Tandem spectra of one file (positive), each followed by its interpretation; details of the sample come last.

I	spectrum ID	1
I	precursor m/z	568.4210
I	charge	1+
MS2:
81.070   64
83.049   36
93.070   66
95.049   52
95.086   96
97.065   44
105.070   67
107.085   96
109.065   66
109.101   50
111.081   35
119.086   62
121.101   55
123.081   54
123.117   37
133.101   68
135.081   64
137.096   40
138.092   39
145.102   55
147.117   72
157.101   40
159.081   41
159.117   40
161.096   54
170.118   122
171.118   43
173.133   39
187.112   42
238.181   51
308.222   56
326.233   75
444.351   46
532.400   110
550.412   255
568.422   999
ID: Ion formula C32H58NO7+; adduct and structure open. (p = 0.97). Observed at 559 s.

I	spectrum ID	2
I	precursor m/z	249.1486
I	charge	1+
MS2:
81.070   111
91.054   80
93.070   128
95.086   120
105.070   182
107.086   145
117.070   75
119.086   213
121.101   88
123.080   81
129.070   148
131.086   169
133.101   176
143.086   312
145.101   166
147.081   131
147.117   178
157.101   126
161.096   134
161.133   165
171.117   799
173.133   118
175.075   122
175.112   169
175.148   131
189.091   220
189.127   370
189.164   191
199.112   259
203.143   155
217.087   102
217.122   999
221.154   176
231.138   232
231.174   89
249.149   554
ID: Level 3: related to the [M+H]+ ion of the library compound, CC1C(=O)OC2C1CCC1(C)C(=O)C(=O)C(O)C(C)C21, with -O2 (-31.9898 Da). (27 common, 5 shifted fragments) Likely C15H20O3, observed as [M+H]+. The formula is firmer than the structure. Observed at 570 s.

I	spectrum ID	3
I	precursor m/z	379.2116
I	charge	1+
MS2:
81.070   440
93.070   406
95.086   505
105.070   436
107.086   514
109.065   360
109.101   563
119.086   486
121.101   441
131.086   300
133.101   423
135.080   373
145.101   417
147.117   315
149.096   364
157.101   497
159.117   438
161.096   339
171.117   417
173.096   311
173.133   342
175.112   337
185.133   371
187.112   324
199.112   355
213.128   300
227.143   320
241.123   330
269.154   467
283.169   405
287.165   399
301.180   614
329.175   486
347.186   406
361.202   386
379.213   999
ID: Likely formula C21H30O6 ([M+H]+, ion C21H31O6+). (p = 0.83). Observed at 571 s.

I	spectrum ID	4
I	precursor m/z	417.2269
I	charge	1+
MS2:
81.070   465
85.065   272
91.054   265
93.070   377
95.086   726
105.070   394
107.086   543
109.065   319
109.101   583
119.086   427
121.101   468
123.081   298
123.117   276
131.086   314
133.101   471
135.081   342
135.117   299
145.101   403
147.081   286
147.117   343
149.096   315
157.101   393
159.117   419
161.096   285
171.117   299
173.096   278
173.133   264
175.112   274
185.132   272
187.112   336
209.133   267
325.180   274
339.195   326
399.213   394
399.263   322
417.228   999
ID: Ion formula C24H33O6+; adduct and structure open. (p = 1.00). Observed at 573 s.

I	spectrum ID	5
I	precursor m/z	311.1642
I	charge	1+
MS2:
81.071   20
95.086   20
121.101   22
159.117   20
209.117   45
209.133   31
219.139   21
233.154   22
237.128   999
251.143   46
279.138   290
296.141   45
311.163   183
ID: Ion formula C20H23O3+; adduct and structure open. (p = 1.00). Observed at 580 s.

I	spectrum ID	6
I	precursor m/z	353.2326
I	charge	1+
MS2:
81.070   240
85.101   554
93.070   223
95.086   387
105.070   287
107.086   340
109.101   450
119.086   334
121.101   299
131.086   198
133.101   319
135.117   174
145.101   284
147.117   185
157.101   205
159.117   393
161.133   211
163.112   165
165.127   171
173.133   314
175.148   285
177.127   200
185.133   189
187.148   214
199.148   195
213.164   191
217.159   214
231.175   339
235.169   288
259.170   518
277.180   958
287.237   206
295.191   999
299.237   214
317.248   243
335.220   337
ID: Ion formula C20H33O5+; adduct and structure open. (p = 1.00). Observed at 592 s.

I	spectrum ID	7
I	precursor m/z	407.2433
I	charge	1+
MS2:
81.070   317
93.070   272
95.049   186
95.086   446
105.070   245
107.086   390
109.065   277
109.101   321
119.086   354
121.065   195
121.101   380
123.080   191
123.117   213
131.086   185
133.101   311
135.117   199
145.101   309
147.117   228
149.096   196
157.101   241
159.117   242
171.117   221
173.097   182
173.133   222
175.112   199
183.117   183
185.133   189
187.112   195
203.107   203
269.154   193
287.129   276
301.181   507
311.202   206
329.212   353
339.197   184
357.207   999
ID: Likely formula C23H34O6 ([M+H]+, ion C23H35O6+). (p = 0.87). Observed at 597 s.

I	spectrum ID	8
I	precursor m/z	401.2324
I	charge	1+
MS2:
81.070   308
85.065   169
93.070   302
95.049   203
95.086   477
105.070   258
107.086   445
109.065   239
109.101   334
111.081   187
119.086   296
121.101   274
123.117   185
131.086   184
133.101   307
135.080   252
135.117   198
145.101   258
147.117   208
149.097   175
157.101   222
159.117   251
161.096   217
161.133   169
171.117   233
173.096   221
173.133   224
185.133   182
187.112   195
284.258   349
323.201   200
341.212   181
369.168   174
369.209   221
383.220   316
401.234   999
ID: Ion formula C24H33O5+; adduct and structure open. (p = 1.00). Observed at 600 s.

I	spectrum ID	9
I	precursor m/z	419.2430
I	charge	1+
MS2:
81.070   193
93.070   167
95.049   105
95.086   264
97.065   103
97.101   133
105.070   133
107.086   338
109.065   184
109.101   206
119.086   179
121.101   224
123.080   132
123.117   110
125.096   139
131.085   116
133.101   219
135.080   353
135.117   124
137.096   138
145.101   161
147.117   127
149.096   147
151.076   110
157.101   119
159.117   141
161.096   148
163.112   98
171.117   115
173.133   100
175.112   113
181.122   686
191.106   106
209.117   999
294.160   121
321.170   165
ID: Ion formula C24H35O6+; adduct and structure open. (p = 0.98). Observed at 602 s.

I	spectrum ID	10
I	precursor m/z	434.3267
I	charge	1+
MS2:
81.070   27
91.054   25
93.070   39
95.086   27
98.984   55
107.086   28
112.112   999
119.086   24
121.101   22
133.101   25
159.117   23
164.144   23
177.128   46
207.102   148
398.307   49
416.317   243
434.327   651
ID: Ion formula C26H44NO4+; adduct and structure open. (p = 1.00). Observed at 604 s.

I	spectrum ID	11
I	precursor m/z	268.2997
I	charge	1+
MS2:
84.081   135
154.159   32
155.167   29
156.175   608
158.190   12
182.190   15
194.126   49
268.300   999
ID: Ion formula C18H38N+; adduct and structure open. (p = 1.00). Observed at 607 s.

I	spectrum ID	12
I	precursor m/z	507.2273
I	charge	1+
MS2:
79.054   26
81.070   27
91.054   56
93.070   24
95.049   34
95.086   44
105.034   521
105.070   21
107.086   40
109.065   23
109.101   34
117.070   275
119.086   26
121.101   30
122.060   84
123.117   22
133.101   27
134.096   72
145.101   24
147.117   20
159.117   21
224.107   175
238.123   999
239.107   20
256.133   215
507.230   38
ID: Ion formula C32H31N2O4+; adduct and structure open. Likely class: Carboxylic acids and derivatives. (p = 1.00). Observed at 609 s.

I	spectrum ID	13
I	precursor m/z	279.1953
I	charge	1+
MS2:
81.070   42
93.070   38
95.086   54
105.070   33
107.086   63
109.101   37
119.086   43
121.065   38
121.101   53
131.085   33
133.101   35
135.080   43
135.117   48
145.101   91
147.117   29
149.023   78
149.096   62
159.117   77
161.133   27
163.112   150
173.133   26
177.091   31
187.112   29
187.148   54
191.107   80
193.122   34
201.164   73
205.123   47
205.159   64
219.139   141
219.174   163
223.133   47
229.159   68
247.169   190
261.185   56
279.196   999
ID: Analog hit: Methyl jasmonate | CCC=CCC1C(=O)CCC1CC(=O)OC | [M+H]+ | delta +54.0470 | +C4H6. (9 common, 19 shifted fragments) Ion C17H27O3+, neutral C17H26O3. The link is tentative. Observed at 611 s.

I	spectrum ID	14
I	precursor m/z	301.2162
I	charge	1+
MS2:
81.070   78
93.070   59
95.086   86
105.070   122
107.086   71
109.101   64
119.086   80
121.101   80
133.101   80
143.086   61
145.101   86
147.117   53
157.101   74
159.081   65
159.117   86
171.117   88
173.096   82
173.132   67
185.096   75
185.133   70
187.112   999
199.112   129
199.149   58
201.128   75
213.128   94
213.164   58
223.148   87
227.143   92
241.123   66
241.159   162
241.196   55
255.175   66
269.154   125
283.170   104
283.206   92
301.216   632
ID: Ion formula C20H29O2+; adduct and structure open. (p = 1.00). Observed at 618 s.

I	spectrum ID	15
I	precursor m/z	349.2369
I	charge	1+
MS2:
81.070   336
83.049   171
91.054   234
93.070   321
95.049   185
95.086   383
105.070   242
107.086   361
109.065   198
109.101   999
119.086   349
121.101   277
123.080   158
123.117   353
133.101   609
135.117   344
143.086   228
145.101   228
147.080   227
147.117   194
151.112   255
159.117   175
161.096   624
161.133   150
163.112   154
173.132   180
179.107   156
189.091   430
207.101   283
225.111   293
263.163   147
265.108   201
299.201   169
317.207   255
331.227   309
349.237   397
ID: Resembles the [M+H]+ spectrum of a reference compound (CC(=O)OCC(=CC(=O)O)CCC1=C(C)CC(=O)C2C(C)(C)CCCC12C, m/z 377.2323); the precursor differs by -CO. 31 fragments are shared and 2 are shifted. That gives C21H32O4 ([M+H]+). The link is tentative. Observed at 625 s.

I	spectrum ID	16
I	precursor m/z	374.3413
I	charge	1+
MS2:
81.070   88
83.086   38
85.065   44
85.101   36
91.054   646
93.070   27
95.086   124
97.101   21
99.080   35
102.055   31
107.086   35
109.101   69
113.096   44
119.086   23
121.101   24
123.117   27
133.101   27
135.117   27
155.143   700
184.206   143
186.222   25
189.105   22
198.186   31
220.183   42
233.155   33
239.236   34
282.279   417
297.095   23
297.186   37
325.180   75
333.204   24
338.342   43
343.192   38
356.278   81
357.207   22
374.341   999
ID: Ion formula C25H44NO+; adduct and structure open. (p = 1.00). Observed at 628 s.
Ranked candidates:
benzyl-hexadecanoyl-dimethylazanium, CCCCCCCCCCCCCCCC(=O)[N+](C)(C)Cc1ccccc1 as [M]+ (0.22)
n-benzyloctadecanamide, CCCCCCCCCCCCCCCCCC(=O)NCc1ccccc1 as [M+H]+ (0.07)
none of these (0.71)

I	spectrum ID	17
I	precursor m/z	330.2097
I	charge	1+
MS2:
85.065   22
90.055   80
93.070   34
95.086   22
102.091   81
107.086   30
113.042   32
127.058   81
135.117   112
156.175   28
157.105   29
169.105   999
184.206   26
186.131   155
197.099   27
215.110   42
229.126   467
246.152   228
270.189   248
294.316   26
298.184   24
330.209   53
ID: Likely formula C17H31NO3S ([M+H]+, ion C17H32NO3S+). Likely class: Carboxylic acids and derivatives. (p = 0.92). Observed at 632 s.

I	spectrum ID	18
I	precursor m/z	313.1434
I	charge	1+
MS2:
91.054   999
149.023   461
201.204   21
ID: Benzyl butyl phthalate, CCCCOC(=O)c1ccccc1C(=O)OCc1ccccc1 or a close isomer (C19H20O4, [M+H]+). Likely class: Benzene and substituted derivatives. (p = 0.94). Observed at 632 s.
Ranked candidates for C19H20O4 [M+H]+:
Benzyl butyl phthalate, CCCCOC(=O)c1ccccc1C(=O)OCc1ccccc1 (0.94)
none of these (0.06)

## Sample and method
Source given for the study: environmental samples
Mass spectrometer: Q Exactive
Material: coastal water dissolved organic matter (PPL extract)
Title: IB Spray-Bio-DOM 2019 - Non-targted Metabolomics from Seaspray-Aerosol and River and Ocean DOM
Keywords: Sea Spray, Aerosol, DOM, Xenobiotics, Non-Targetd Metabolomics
